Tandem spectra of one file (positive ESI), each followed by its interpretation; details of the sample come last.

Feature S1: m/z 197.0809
73.0287: 522 [C3H5O2+]
81.0700: 194 [C6H9+]
85.0286: 999 [C4H5O2+]
93.0699: 178 [C7H9+]
95.0856: 371 [C7H11+]
97.0285: 174 [C5H5O2+]
97.0649: 161 [C6H9O+]
106.9921: 198
107.0857: 165 [C8H11+]
109.0651: 160 [C7H9O+]
109.1013: 205 [C8H13+]
113.9638: 291
123.0805: 269 [C8H11O+]
125.0028: 222
125.0601: 247 [C7H9O2+]
126.9558: 198
127.0394: 362 [C6H7O3+]
133.1013: 183
137.0600: 200 [C8H9O2+]
139.0758: 218 [C8H11O2+]
140.0469: 167 [C7H8O3+•]
145.0497: 415 [C6H9O4+]
151.0391: 637 [C8H7O3+]
155.0705: 162 [C8H11O3+]
155.9745: 299
158.0032: 315
179.0706: 317 [C10H11O3+]
197.0806: 166 [C10H13O4+ precursor]
Call: Ion C10H13O4+; neutral C10H12O4, RDBE 5; structure open. Retention 126 s.

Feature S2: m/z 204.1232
76.0760: 92
79.0545: 88 [C6H7+]
81.0700: 325 [C6H9+]
85.0287: 66 [C4H5O2+]
90.9767: 65
95.0856: 160 [C7H11+]
97.0649: 106 [C6H9O+]
107.0855: 69 [C8H11+]
109.0649: 999 [C7H9O+]
110.0683: 73
111.0441: 111 [C6H7O2+]
111.0805: 94 [C7H11O+]
113.0233: 71
116.0530: 73
123.0806: 786 [C8H11O+]
124.0840: 112
125.0964: 118 [C8H13O+]
126.0552: 68
127.0756: 100 [C7H11O2+]
128.9509: 70
137.0599: 99 [C8H9O2+]
141.0913: 431 [C8H13O2+]
151.0757: 315 [C9H11O2+]
163.9403: 91
169.0861: 980 [C9H13O3+]
170.0894: 100
176.9722: 61
187.0967: 539 [C9H15O4+]
Call: The ion is C9H18NO4+. Estimated probability 1.00. Retention 136 s.

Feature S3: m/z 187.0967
55.9349: 204
71.0495: 121 [C4H7O+]
79.0544: 167 [C6H7+]
81.0701: 474 [C6H9+]
83.0857: 163 [C6H11+]
90.9477: 116
93.0700: 154 [C7H9+]
95.0856: 466 [C7H11+]
105.0700: 141 [C8H9+]
107.0856: 206 [C8H11+]
109.0650: 671 [C7H9O+]
111.0806: 485 [C7H11O+]
113.0234: 146 [C5H5O3+]
116.9519: 282
117.9596: 146
118.9675: 224
119.9754: 254
123.0806: 999 [C8H11O+]
125.0964: 442 [C8H13O+]
127.0756: 125 [C7H11O2+]
128.9509: 131
141.0914: 250 [C8H13O2+]
151.0756: 266 [C9H11O2+]
153.0910: 323
163.9406: 255
164.9834: 883
169.0859: 143 [C9H13O3+]
171.1016: 123
Call: C9H15O4+; most likely C9H14O4 as [M+H]+. No structure assigned. Estimated probability 0.92. Retention 141 s.

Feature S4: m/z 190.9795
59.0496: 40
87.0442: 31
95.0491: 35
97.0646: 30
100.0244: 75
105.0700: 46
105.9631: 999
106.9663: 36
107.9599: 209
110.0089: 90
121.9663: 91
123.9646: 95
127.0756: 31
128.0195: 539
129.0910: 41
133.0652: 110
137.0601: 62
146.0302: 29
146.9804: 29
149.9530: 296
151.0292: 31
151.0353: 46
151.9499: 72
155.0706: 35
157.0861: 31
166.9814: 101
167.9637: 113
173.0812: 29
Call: No confident match or formula. Retention 144 s.

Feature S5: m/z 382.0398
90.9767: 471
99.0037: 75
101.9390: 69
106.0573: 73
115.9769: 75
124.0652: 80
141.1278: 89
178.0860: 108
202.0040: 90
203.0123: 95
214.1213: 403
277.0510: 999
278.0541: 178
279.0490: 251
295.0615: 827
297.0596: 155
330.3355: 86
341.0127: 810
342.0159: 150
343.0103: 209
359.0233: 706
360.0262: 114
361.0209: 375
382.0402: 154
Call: Not annotated. Retention 147 s.

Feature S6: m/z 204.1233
76.0761: 94
79.0546: 60 [C6H7+]
81.0338: 57 [C5H5O+]
81.0701: 307 [C6H9+]
90.9767: 58
95.0856: 224 [C7H11+]
97.0651: 72 [C6H9O+]
97.1013: 56 [C7H13+]
105.0703: 61 [C8H9+]
109.0290: 48 [C6H5O2+]
109.0650: 653 [C7H9O+]
113.0598: 51 [C6H9O2+]
121.0656: 54 [C8H9O+]
123.0806: 999 [C8H11O+]
123.1170: 53
124.0843: 92
125.0964: 86 [C8H13O+]
127.0759: 157 [C7H11O2+]
137.0603: 73 [C8H9O2+]
141.0912: 362 [C8H13O2+]
145.0653: 63
151.0756: 390 [C9H11O2+]
163.9406: 59
169.0860: 862 [C9H13O3+]
187.0968: 532 [C9H15O4+]
188.0998: 54
192.8327: 52
204.1231: 97 [C9H18NO4+ precursor]
Call: The ion is C9H18NO4+. Estimated probability 1.00. Retention 149 s.

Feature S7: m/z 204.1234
58.0656: 97
76.0760: 131
81.0337: 96 [C5H5O+]
81.0701: 336 [C6H9+]
91.8915: 83
95.0856: 345 [C7H11+]
97.0647: 81 [C6H9O+]
99.0805: 88 [C6H11O+]
105.0702: 132 [C8H9+]
109.0650: 668 [C7H9O+]
113.0235: 90
113.0600: 80 [C6H9O2+]
123.0807: 999 [C8H11O+]
124.0840: 109
125.0964: 137 [C8H13O+]
126.0551: 92
127.0755: 163 [C7H11O2+]
128.9507: 85
137.0601: 89 [C8H9O2+]
141.0913: 501 [C8H13O2+]
151.0756: 372 [C9H11O2+]
163.9399: 89
169.0861: 782 [C9H13O3+]
170.0893: 85
187.0968: 750 [C9H15O4+]
188.0708: 92
188.1001: 107
204.1231: 125 [C9H18NO4+ precursor]
Call: The ion is C9H18NO4+. Estimated probability 1.00. Retention 160 s.

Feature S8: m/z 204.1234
57.0704: 85 [C4H9+]
58.0656: 95
71.0495: 75 [C4H7O+]
76.0759: 135
79.0544: 134 [C6H7+]
81.0336: 77 [C5H5O+]
81.0701: 304 [C6H9+]
85.0286: 70 [C4H5O2+]
89.0600: 97 [C4H9O2+]
95.0490: 76 [C6H7O+]
95.0856: 219 [C7H11+]
101.0597: 74 [C5H9O2+]
105.0700: 90 [C8H9+]
109.0650: 517 [C7H9O+]
123.0806: 999 [C8H11O+]
124.0842: 82
125.0964: 78 [C8H13O+]
126.0552: 70
127.0756: 213 [C7H11O2+]
137.0599: 139 [C8H9O2+]
141.0912: 504 [C8H13O2+]
151.0757: 429 [C9H11O2+]
169.0860: 870 [C9H13O3+]
169.1224: 82
170.0894: 90
187.0967: 654 [C9H15O4+]
188.1006: 74
204.1232: 118 [C9H18NO4+ precursor]
Call: The ion is C9H18NO4+. Estimated probability 1.00. Retention 170 s.

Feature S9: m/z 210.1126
81.0701: 85 [C6H9+]
87.0442: 112 [C4H7O2+]
88.9526: 95
89.0598: 94
93.0700: 94 [C7H9+]
95.0856: 94 [C7H11+]
99.0441: 107 [C5H7O2+]
105.0337: 91 [C7H5O+]
107.0857: 129 [C8H11+]
109.0649: 132 [C7H9O+]
109.1012: 91 [C8H13+]
123.0805: 90 [C8H11O+]
133.1015: 98 [C10H13+]
135.0806: 86 [C9H11O+]
146.0300: 102
147.1169: 83
149.0597: 129 [C9H9O2+]
151.0392: 180 [C8H7O3+]
151.0757: 99 [C9H11O2+]
151.1122: 224 [C10H15O+]
153.0911: 100 [C9H13O2+]
165.1273: 85
168.0770: 93
178.0866: 999 [C10H12NO2+]
179.0894: 89
192.1022: 89 [C11H14NO2+]
193.1229: 129
210.1127: 349 [C11H16NO3+ precursor]
Call: C11H16NO3+; most likely C11H15NO3 as [M+H]+. No structure assigned. Estimated probability 0.84. Retention 187 s.

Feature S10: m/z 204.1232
58.0657: 111
59.0497: 134 [C3H7O+]
69.0704: 270 [C5H9+]
76.0761: 249
77.0600: 126 [C3H9O2+]
79.0547: 99 [C6H7+]
81.0703: 199 [C6H9+]
83.0856: 150 [C6H11+]
90.9769: 134
91.8911: 83
95.0858: 244 [C7H11+]
97.0648: 76 [C6H9O+]
105.0699: 103 [C8H9+]
109.0650: 368 [C7H9O+]
109.1016: 85 [C8H13+]
111.0444: 128 [C6H7O2+]
113.9641: 97
123.0807: 999 [C8H11O+]
124.0843: 113
127.0757: 143 [C7H11O2+]
137.0601: 157 [C8H9O2+]
141.0912: 514 [C8H13O2+]
151.0755: 327 [C9H11O2+]
169.0860: 549 [C9H13O3+]
170.0899: 92
176.9724: 83
187.0968: 645 [C9H15O4+]
204.1239: 112 [C9H18NO4+ precursor]
Call: The ion is C9H18NO4+. Estimated probability 1.00. Retention 193 s.

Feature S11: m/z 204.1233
58.0655: 73
62.0278: 51
71.0321: 63
76.0759: 175
79.0544: 81 [C6H7+]
81.0700: 273 [C6H9+]
84.0443: 64
85.0648: 73 [C5H9O+]
87.0441: 82 [C4H7O2+]
90.9769: 68
95.0855: 148 [C7H11+]
99.0807: 87 [C6H11O+]
105.0699: 94 [C8H9+]
107.0857: 67 [C8H11+]
109.0650: 300 [C7H9O+]
123.0807: 999 [C8H11O+]
137.0600: 120 [C8H9O2+]
141.0913: 399 [C8H13O2+]
142.0947: 78
151.0755: 387 [C9H11O2+]
169.0861: 627 [C9H13O3+]
170.0889: 72
187.0967: 716 [C9H15O4+]
187.9633: 74
204.1232: 162 [C9H18NO4+ precursor]
Call: The ion is C9H18NO4+. Estimated probability 1.00. Retention 214 s.

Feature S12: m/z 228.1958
55.0548: 187 [C4H7+]
67.0546: 325 [C5H7+]
69.0703: 218 [C5H9+]
81.0701: 402 [C6H9+]
83.0857: 460 [C6H11+]
85.0649: 182 [C5H9O+]
93.0700: 201 [C7H9+]
95.0856: 999 [C7H11+]
96.0889: 141
97.0650: 143 [C6H9O+]
97.1014: 290 [C7H13+]
107.0857: 145 [C8H11+]
109.0649: 199 [C7H9O+]
109.1014: 719 [C8H13+]
111.0807: 230 [C7H11O+]
113.0599: 151 [C6H9O2+]
119.0857: 223 [C9H11+]
119.9754: 152
123.0807: 226 [C8H11O+]
123.1169: 133 [C9H15+]
133.1015: 426 [C10H13+]
137.0965: 239
147.1172: 212 [C11H15+]
151.1123: 183 [C10H15O+]
153.0912: 213
163.9654: 197
175.1484: 542 [C13H19+]
193.1592: 240 [C13H21O+]
Call: The ion is C13H26NO2+. Class: Fatty Acyls. Estimated probability 1.00. Retention 241 s.

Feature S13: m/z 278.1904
58.0656: 33 [C3H8N+]
80.9480: 14
84.0809: 83 [C5H10N+]
90.9766: 12
91.0543: 351 [C7H7+]
92.0576: 31
105.0700: 298 [C8H9+]
106.0734: 26
117.0700: 258 [C9H9+]
118.0734: 25
129.0702: 31 [C10H9+]
141.0701: 11
149.0235: 14
155.0857: 81 [C12H11+]
156.0890: 14
171.1381: 43
178.0781: 25
179.0863: 26 [C14H11+]
191.0858: 121 [C15H11+]
192.0897: 15
193.1017: 10
204.0936: 14
205.1017: 44 [C16H13+]
218.1090: 50 [C17H14+•]
219.1126: 15
233.1326: 372 [C18H17+]
234.1359: 77
278.1905: 999 [C20H24N+ precursor]
Call: The ion is C20H24N+. Class: Dibenzocycloheptenes. Estimated probability 1.00. Retention 245 s.

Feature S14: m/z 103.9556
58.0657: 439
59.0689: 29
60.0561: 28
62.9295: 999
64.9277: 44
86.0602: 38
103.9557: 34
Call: No confident match or formula. Retention 247 s.

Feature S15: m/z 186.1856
64.9277: 62
71.0859: 132 [C5H11+]
81.0700: 58 [C6H9+]
84.9598: 24
95.0855: 67 [C7H11+]
103.9556: 29
105.0699: 29
109.0649: 39
116.1072: 737 [C6H14NO+]
116.9519: 56
117.1105: 51
117.9596: 30
118.9675: 48
119.9755: 71
121.9664: 155
123.0807: 160
123.9646: 88
141.0914: 37
144.9825: 47
146.9804: 26
151.0755: 41
162.9753: 135
163.9881: 29
164.9834: 166
168.1020: 22
169.0860: 28
170.1181: 17
186.1856: 999 [C11H24NO+ precursor]
Call: C11H24NO+; most likely C11H23NO as [M+H]+. No structure assigned. Estimated probability 0.93. Retention 292 s.
Structure candidates for C11H23NO [M+H]+, most likely first: 0.12 4-methyl-N-(2-methylbutyl)pentanamide, CCC(C)CNC(=O)CCC(C)C; 0.07 CCC(C)CNC(=O)C(C)C(C)C (in silico); 0.81 something else

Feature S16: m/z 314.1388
90.9767: 23
149.0600: 121 [C9H9O2+]
268.0969: 999 [C16H14NO3+]
269.1004: 196
286.1074: 395 [C16H16NO4+]
287.1107: 70
Call: Coumarin 314, CCOC(=O)c1cc2cc3c4c(c2oc1=O)CCCN4CCC3; C18H19NO4, [M+H]+. No standard was run. Class: Coumarins and derivatives. Estimated probability 0.95. Retention 293 s.
Structure candidates for C18H19NO4 [M+H]+, most likely first: 0.95 Coumarin 314, CCOC(=O)c1cc2cc3c4c(c2oc1=O)CCCN4CCC3; 0.05 something else

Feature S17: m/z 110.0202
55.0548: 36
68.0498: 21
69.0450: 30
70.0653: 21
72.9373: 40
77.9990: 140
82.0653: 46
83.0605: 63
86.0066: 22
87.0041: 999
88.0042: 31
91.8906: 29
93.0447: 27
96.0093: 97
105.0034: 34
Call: Not annotated. Retention 355 s.

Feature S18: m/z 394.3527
57.0703: 88 [C4H9+]
71.0859: 53 [C5H11+]
79.0947: 28
80.9478: 26
85.0650: 32
85.1013: 58 [C6H13+]
87.9623: 24
89.0598: 999
90.9767: 69
98.0947: 24
102.9781: 30
107.0702: 61 [C4H11O3+]
133.0862: 470
142.0794: 30
149.0237: 40
151.0969: 78 [C6H15O4+]
177.1123: 100
195.1231: 988 [C8H19O5+]
196.1267: 92
218.9876: 30
239.9375: 31
375.7841: 31
Call: C21H48NO5+; most likely C21H44O5 as [M+NH4]+. No structure assigned. Class: Organooxygen compounds. Estimated probability 0.97. Retention 389 s.
Structure candidates for C21H44O5 [M+NH4]+, most likely first: 0.13 2-[2-[2-(2-tridecoxyethoxy)ethoxy]ethoxy]ethanol, CCCCCCCCCCCCCOCCOCCOCCOCCO; 0.06 2-[2-[2-(2-tridecan-7-yloxyethoxy)ethoxy]ethoxy]ethanol, CCCCCCC(CCCCCC)OCCOCCOCCOCCO; 0.04 CCCCCCCCCCCC(C)OCCOCCOCCOCCO (in silico); 0.77 something else

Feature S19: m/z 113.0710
58.0656: 95 [C3H8N+]
68.0498: 18
69.0451: 463 [C3H5N2+]
70.0484: 19
70.0654: 39 [C4H8N+]
72.0811: 20
72.9375: 14
79.0544: 17
83.0605: 18
85.0761: 19 [C4H9N2+]
86.0602: 31 [C4H8NO+]
95.0603: 22 [C5H7N2+]
96.0443: 14
96.0809: 29
113.0711: 999 [C5H9N2O+ precursor]
Call: C5H9N2O+; most likely C5H8N2O as [M+H]+. No structure assigned. Estimated probability 0.83. Retention 398 s.
Structure candidates for C5H8N2O [M+H]+, most likely first: 0.25 OCCn1ccnc1; 0.75 something else

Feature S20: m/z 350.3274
57.0704: 100 [C4H9+]
85.1013: 153 [C6H13+]
89.0598: 767
90.9766: 187
107.0704: 74 [C4H11O3+]
109.1012: 63 [C8H13+]
114.9544: 64
133.0861: 248
151.0966: 999 [C6H15O4+]
152.1001: 142
204.9760: 76
289.9783: 68
332.3307: 71
Call: C19H44NO4+; most likely C19H40O4 as [M+NH4]+. No structure assigned. Class: Organooxygen compounds. Estimated probability 0.93. Retention 404 s.
Structure candidates for C19H40O4 [M+NH4]+, most likely first: 0.50 2-[2-(2-tridecoxyethoxy)ethoxy]ethanol, CCCCCCCCCCCCCOCCOCCOCCO; 0.09 2-[2-(2-tridecan-2-yloxyethoxy)ethoxy]ethanol, CCCCCCCCCCCC(C)OCCOCCOCCO; 0.41 something else

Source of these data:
MS platform: Q Exactive
Study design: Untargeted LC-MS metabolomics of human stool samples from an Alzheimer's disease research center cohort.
Sample: run type: pooled QC
Title: U19 Stanford ADRC Samples
